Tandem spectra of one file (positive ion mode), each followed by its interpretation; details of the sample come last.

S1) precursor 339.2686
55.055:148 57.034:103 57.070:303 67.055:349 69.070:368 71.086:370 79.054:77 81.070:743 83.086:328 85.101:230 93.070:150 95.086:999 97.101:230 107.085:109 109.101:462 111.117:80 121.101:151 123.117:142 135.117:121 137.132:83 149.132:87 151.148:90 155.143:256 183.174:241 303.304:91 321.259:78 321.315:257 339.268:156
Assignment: Best ion formula, uncertain: C24H35O+. Observed at 8.7 min.
Assigned peaks: 339.268 C24H35O+ (precursor); 321.259 C24H33+ loss of H2O; 183.174 C12H23O+ loss of C12H12; 155.143 C10H19O+ loss of C14H16; 151.148 C11H19+ loss of C13H16O; 149.132 C11H17+ loss of C13H18O; 137.132 C10H17+; 123.117 C9H15+; 111.117 C8H15+; 109.101 C8H13+; 107.085 C8H11+; 97.101 C7H13+; 95.086 C7H11+; 93.070 C7H9+; 85.101 C6H13+; 83.086 C6H11+; 81.070 C6H9+; 79.054 C6H7+; 71.086 C5H11+; 69.070 C5H9+; 67.055 C5H7+; 57.070 C4H9+; 57.034 C3H5O+; 55.055 C4H7+

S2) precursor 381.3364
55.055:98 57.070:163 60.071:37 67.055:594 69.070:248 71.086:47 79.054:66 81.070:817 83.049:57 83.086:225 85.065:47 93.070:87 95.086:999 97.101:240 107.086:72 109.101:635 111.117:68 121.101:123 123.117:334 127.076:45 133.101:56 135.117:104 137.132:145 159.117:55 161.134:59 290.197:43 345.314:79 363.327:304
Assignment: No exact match. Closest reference: FA 22:1 ([M+H]+ 339.3258), shifted by +42.0106 (+C2H2O). Formula C24H44O3, [M+H]+. The link is tentative. Observed at 8.6 min.
Assigned peaks: 363.327 C24H43O2+ loss of H2O; 345.314 C24H41O+ loss of 2 H2O; 137.132 C10H17+; 127.076 C7H11O2+; 123.117 C9H15+; 111.117 C8H15+; 109.101 C8H13+; 107.086 C8H11+; 97.101 C7H13+; 95.086 C7H11+; 93.070 C7H9+; 85.065 C5H9O+; 83.086 C6H11+; 83.049 C5H7O+; 81.070 C6H9+; 79.054 C6H7+; 71.086 C5H11+; 69.070 C5H9+; 67.055 C5H7+; 57.070 C4H9+; 55.055 C4H7+

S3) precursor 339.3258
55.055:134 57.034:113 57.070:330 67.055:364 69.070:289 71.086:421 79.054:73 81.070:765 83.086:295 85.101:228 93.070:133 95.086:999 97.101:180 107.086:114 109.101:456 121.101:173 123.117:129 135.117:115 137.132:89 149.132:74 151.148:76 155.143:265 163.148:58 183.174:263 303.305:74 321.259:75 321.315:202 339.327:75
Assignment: Composition C22H43O2+; not identified further. Class: Fatty Acyls. Observed at 8.7 min.
Assigned peaks: 339.327 C22H43O2+ (precursor); 321.315 C22H41O+ loss of H2O; 303.305 C22H39+ loss of 2 H2O; 183.174 C12H23O+ loss of C10H20O; 163.148 C12H19+ loss of C10H24O2; 155.143 C10H19O+ loss of C12H24O; 151.148 C11H19+ loss of C11H24O2; 149.132 C11H17+ loss of C11H26O2; 137.132 C10H17+; 123.117 C9H15+; 109.101 C8H13+; 107.086 C8H11+; 97.101 C7H13+; 95.086 C7H11+; 93.070 C7H9+; 85.101 C6H13+; 83.086 C6H11+; 81.070 C6H9+; 79.054 C6H7+; 71.086 C5H11+; 69.070 C5H9+; 67.055 C5H7+; 57.070 C4H9+; 57.034 C3H5O+; 55.055 C4H7+

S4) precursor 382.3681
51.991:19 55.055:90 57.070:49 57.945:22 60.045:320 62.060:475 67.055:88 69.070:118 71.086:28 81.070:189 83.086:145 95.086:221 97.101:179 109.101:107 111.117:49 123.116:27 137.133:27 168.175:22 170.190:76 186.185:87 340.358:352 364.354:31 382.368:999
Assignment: Level 3: NAE 22:1 | C24H47NO2 | [M+H]+. Observed at 8.9 min.
Assigned peaks: 382.368 C24H48NO2+ (precursor); 340.358 C22H46NO+ loss of C2H2O; 186.185 C11H24NO+ loss of C13H24O; 170.190 C11H24N+; 168.175 C11H22N+; 137.133 C10H17+; 123.116 C9H15+; 111.117 C8H15+; 109.101 C8H13+; 97.101 C7H13+; 95.086 C7H11+; 83.086 C6H11+; 81.070 C6H9+; 71.086 C5H11+; 69.070 C5H9+; 67.055 C5H7+; 62.060 C2H8NO+; 60.045 C2H6NO+; 57.070 C4H9+; 55.055 C4H7+

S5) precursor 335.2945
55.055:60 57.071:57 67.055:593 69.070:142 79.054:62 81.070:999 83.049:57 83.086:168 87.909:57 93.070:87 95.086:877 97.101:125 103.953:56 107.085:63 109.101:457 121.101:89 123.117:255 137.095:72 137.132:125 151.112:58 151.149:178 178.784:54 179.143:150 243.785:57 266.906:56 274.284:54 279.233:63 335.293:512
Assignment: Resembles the [M+H]+ spectrum of FA 20:3 (m/z 307.2632); the precursor differs by +C2H4. Formula C22H38O2, [M+H]+. Likely change: C2H4 more (chain two carbons longer, or two methyls). The link is tentative. Observed at 8.8 min.
Assigned peaks: 335.293 C22H39O2+ (precursor); 279.233 C18H31O2+ loss of C4H8; 179.143 C12H19O+ loss of C10H20O; 151.149 C11H19+ loss of C11H20O2; 151.112 C10H15O+ loss of C12H24O; 137.132 C10H17+ loss of C12H22O2; 137.095 C9H13O+ loss of C13H26O; 123.117 C9H15+; 109.101 C8H13+; 107.085 C8H11+; 97.101 C7H13+; 95.086 C7H11+; 93.070 C7H9+; 83.086 C6H11+; 81.070 C6H9+; 79.054 C6H7+; 69.070 C5H9+; 67.055 C5H7+; 57.071 C4H9+; 55.055 C4H7+

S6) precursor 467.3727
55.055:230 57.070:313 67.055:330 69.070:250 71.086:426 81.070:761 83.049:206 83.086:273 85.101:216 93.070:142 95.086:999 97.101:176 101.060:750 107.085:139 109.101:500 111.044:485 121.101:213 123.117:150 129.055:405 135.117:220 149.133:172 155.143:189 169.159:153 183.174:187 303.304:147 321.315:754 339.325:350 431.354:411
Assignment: Best ion formula, uncertain: C28H51O5+. Observed at 8.7 min.
Assigned peaks: 339.325 C22H43O2+ loss of C6H8O3; 321.315 C22H41O+ loss of C6H10O4; 183.174 C12H23O+; 169.159 C11H21O+; 155.143 C10H19O+; 149.133 C11H17+; 129.055 C6H9O3+; 123.117 C9H15+; 111.044 C6H7O2+; 109.101 C8H13+; 107.085 C8H11+; 101.060 C5H9O2+; 97.101 C7H13+; 95.086 C7H11+; 93.070 C7H9+; 85.101 C6H13+; 83.086 C6H11+; 83.049 C5H7O+; 81.070 C6H9+; 71.086 C5H11+; 69.070 C5H9+; 67.055 C5H7+; 57.070 C4H9+; 55.055 C4H7+

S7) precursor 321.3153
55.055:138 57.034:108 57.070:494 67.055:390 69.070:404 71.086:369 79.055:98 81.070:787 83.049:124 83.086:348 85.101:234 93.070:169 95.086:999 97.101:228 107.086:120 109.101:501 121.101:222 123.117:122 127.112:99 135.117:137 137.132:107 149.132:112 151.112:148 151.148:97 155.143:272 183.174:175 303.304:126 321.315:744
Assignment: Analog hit: FA 16:1 | [M+H-H2O]+ | delta +84.0939 | +C6H12. That gives C22H41O+. Reads as C6H12 more (longer chain). The link is tentative. Possibly an in-source product of S3. Observed at 8.6 min.
Assigned peaks: 321.315 C22H41O+ (precursor); 183.174 C12H23O+ loss of C10H18; 155.143 C10H19O+ loss of C12H22; 151.148 C11H19+ loss of C11H22O; 149.132 C11H17+ loss of C11H24O; 137.132 C10H17+ loss of C12H24O; 127.112 C8H15O+ loss of C14H26; 123.117 C9H15+ loss of C13H26O; 109.101 C8H13+; 107.086 C8H11+; 97.101 C7H13+; 95.086 C7H11+; 93.070 C7H9+; 85.101 C6H13+; 83.086 C6H11+; 83.049 C5H7O+; 81.070 C6H9+; 79.055 C6H7+; 71.086 C5H11+; 69.070 C5H9+; 67.055 C5H7+; 57.070 C4H9+; 57.034 C3H5O+; 55.055 C4H7+

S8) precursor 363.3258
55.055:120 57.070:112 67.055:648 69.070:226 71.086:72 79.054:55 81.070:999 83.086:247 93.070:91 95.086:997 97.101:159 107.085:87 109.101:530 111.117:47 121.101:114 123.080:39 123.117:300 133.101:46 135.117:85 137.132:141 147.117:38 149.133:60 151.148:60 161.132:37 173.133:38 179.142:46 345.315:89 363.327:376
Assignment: Composition C24H43O2+; not identified further. Class: Fatty Acyls. Observed at 8.7 min.
Assigned peaks: 363.327 C24H43O2+ (precursor); 345.315 C24H41O+ loss of H2O; 179.142 C12H19O+ loss of C12H24O; 151.148 C11H19+; 149.133 C11H17+; 137.132 C10H17+; 123.117 C9H15+; 111.117 C8H15+; 109.101 C8H13+; 107.085 C8H11+; 97.101 C7H13+; 95.086 C7H11+; 93.070 C7H9+; 83.086 C6H11+; 81.070 C6H9+; 79.054 C6H7+; 71.086 C5H11+; 69.070 C5H9+; 67.055 C5H7+; 57.070 C4H9+; 55.055 C4H7+

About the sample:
Source given for the study: environmental samples
Acquired on: Q Exactive
Method: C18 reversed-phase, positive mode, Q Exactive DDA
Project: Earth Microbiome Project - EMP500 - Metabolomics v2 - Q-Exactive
